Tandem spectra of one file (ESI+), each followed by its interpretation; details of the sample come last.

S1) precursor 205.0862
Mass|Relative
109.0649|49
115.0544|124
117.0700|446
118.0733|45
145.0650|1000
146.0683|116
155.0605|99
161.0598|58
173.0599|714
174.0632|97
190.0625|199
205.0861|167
Ion formula C12H13O3+; adduct and structure open. RT 2.2 min.
Fragment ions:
  m/z 109.0649 C7H9O+ (loss of C5H4O2)
  m/z 115.0544 C9H7+ (loss of C3H6O3)
  m/z 117.0700 C9H9+ (loss of C3H4O3)
  m/z 145.0650 C10H9O+ (loss of C2H4O2)
  m/z 161.0598 C10H9O2+ (loss of C2H4O)
  m/z 173.0599 C11H9O2+ (loss of CH4O)
  m/z 190.0625 C11H10O3+•
  m/z 205.0861 C12H13O3+ precursor

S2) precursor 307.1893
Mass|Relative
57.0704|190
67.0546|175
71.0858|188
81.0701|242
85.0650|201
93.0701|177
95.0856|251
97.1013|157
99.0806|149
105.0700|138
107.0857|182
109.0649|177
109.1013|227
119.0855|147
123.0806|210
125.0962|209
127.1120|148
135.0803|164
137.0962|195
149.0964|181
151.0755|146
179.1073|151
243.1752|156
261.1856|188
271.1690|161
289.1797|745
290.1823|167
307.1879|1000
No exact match. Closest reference: FA 18:3;O2 ([M+H-H2O]+ 293.2111), shifted by +13.9793 (+O -H2). That gives C18H27O4+. The scaffold is a hypothesis. RT 3.5 min.
Fragment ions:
  m/z 67.0546 C5H7+
  m/z 81.0701 C6H9+
  m/z 85.0650 C5H9O+
  m/z 93.0701 C7H9+
  m/z 95.0856 C7H11+
  m/z 97.1013 C7H13+
  m/z 105.0700 C8H9+
  m/z 107.0857 C8H11+
  m/z 109.0649 C7H9O+
  m/z 109.1013 C8H13+
  m/z 119.0855 C9H11+
  m/z 135.0803 C9H11O+
  m/z 137.0962 C9H13O+
  m/z 149.0964 C10H13O+
  m/z 151.0755 C9H11O2+
  m/z 289.1797 C18H25O3+ (loss of H2O)
  m/z 307.1879 C18H27O4+ precursor

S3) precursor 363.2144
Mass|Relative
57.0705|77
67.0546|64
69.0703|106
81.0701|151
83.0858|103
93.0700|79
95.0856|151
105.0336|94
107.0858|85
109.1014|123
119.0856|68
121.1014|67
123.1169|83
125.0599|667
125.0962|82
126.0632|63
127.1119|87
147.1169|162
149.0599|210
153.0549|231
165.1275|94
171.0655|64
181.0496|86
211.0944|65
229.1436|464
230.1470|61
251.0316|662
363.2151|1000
Ion formula C19H32NaO5+; adduct and structure open. This ion alone may not settle the call. RT 3.6 min.
Fragment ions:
  m/z 57.0705 C4H9+
  m/z 67.0546 C5H7+
  m/z 69.0703 C5H9+
  m/z 81.0701 C6H9+
  m/z 83.0858 C6H11+
  m/z 93.0700 C7H9+
  m/z 95.0856 C7H11+
  m/z 105.0336 C7H5O+
  m/z 107.0858 C8H11+
  m/z 109.1014 C8H13+
  m/z 119.0856 C9H11+
  m/z 121.1014 C9H13+
  m/z 123.1169 C9H15+
  m/z 125.0599 C7H9O2+
  m/z 127.1119 C8H15O+
  m/z 147.1169 C11H15+
  m/z 149.0599 C9H9O2+
  m/z 153.0549 C8H9O3+
  m/z 165.1275 C11H17O+
  m/z 171.0655 C8H11O4+
  m/z 181.0496 C9H9O4+
  m/z 211.0944 C9H16NaO4+
  m/z 229.1436 C12H21O4+
  m/z 363.2151 C19H32NaO5+ precursor

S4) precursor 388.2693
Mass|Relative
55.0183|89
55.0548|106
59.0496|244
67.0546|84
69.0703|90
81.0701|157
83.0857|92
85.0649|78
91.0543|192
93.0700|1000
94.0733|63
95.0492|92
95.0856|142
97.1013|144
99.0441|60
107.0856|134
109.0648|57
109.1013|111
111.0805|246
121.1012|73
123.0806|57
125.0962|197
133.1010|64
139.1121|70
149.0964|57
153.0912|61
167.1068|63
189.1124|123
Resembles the [M+NH4]+ spectrum of Bonactin (CCC(O)CC1CCC(C(C)C(=O)OC(C)CC2CCC(C(C)C(=O)O)O2)O1, m/z 418.2799); the precursor differs by -CH2O. So [M+NH4]+ of C20H34O6. The link is tentative. RT 3.7 min.
Fragment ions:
  m/z 55.0183 C3H3O+
  m/z 55.0548 C4H7+
  m/z 59.0496 C3H7O+
  m/z 67.0546 C5H7+
  m/z 69.0703 C5H9+
  m/z 81.0701 C6H9+
  m/z 83.0857 C6H11+
  m/z 85.0649 C5H9O+
  m/z 91.0543 C7H7+
  m/z 93.0700 C7H9+
  m/z 95.0492 C6H7O+
  m/z 95.0856 C7H11+
  m/z 97.1013 C7H13+
  m/z 107.0856 C8H11+
  m/z 109.0648 C7H9O+
  m/z 109.1013 C8H13+
  m/z 111.0805 C7H11O+
  m/z 121.1012 C9H13+
  m/z 133.1010 C10H13+
  m/z 139.1121 C9H15O+
  m/z 149.0964 C10H13O+
  m/z 167.1068 C10H15O2+

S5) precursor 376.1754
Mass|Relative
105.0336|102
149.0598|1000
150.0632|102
Best structure, with high confidence: Triethylene glycol dibenzoate, O=C(OCCOCCOCCOC(=O)c1ccccc1)c1ccccc1 (C20H22O6, [M+NH4]+). RT 3.8 min.
Structure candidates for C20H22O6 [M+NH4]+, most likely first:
  Triethylene glycol dibenzoate, O=C(OCCOCCOCCOC(=O)c1ccccc1)c1ccccc1, p=97%
  other, p=3%
Fragment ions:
  m/z 105.0336 C7H5O+ benzoyl
  m/z 149.0598 C9H9O2+

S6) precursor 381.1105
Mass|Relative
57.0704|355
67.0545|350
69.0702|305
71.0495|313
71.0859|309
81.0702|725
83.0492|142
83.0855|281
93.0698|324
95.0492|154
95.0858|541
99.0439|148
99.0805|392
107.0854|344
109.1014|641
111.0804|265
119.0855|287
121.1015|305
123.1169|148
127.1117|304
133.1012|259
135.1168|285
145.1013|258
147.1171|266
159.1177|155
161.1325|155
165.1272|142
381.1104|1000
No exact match. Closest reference: 5-hydroxy-2,2-dimethyl-10-(2-methylbut-3-en-2-yl)pyrano[3,2-g]chromen-8-one, C=CC(C)(C)c1c2c(c(O)c3ccc(=O)oc13)C=CC(C)(C)O2 ([M+K]+ 351.0993), shifted by +30.0106 (+CH2O). Formula C20H22O5, [M+K]+. The link is tentative. RT 4.2 min.
Fragment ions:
  m/z 57.0704 C4H9+
  m/z 67.0545 C5H7+
  m/z 69.0702 C5H9+
  m/z 71.0495 C4H7O+
  m/z 71.0859 C5H11+
  m/z 81.0702 C6H9+
  m/z 83.0492 C5H7O+
  m/z 83.0855 C6H11+
  m/z 93.0698 C7H9+
  m/z 95.0492 C6H7O+
  m/z 95.0858 C7H11+
  m/z 99.0805 C6H11O+
  m/z 107.0854 C8H11+
  m/z 109.1014 C8H13+
  m/z 111.0804 C7H11O+
  m/z 119.0855 C9H11+
  m/z 121.1015 C9H13+
  m/z 123.1169 C9H15+
  m/z 127.1117 C8H15O+
  m/z 133.1012 C10H13+
  m/z 135.1168 C10H15+
  m/z 145.1013 C11H13+
  m/z 147.1171 C11H15+
  m/z 161.1325 C12H17+
  m/z 165.1272 C11H17O+
  m/z 381.1104 C20H22KO5+ precursor

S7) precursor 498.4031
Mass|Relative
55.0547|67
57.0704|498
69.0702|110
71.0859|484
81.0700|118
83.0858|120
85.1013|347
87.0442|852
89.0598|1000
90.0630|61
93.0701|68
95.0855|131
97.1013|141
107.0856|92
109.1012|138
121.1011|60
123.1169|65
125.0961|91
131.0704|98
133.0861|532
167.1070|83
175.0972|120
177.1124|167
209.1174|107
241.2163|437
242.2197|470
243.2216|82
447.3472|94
Ion C25H56NO8+, likely [M+NH4]+ of C25H52O8; structure open. RT 4.4 min.
Structure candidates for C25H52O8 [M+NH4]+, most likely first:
  CCCCCCCCCCCOCCOCCOCCOCCOCCOCCOCCO, p=47%
  other, p=53%
Fragment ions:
  m/z 55.0547 C4H7+
  m/z 57.0704 C4H9+
  m/z 69.0702 C5H9+
  m/z 71.0859 C5H11+
  m/z 81.0700 C6H9+
  m/z 83.0858 C6H11+
  m/z 85.1013 C6H13+
  m/z 87.0442 C4H7O2+
  m/z 89.0598 C4H9O2+
  m/z 93.0701 C7H9+
  m/z 95.0855 C7H11+
  m/z 97.1013 C7H13+
  m/z 107.0856 C8H11+
  m/z 109.1012 C8H13+
  m/z 121.1011 C9H13+
  m/z 123.1169 C9H15+
  m/z 131.0704 C6H11O3+
  m/z 133.0861 C6H13O3+
  m/z 167.1070 C10H15O2+
  m/z 175.0972 C8H15O4+
  m/z 177.1124 C8H17O4+
  m/z 209.1174 C12H17O3+
  m/z 241.2163 C15H29O2+

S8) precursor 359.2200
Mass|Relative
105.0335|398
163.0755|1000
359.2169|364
Ion formula C22H31O4+; adduct and structure open. Possibly formed in the source. RT 5.2 min.
Fragment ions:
  m/z 105.0335 C7H5O+
  m/z 163.0755 C10H11O2+

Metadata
Organism: Homo sapiens
MS platform: Q Exactive
Method: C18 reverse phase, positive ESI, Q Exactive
Material: arm skin swab
Time: day 4
Extract: ethanol-water (9:1)
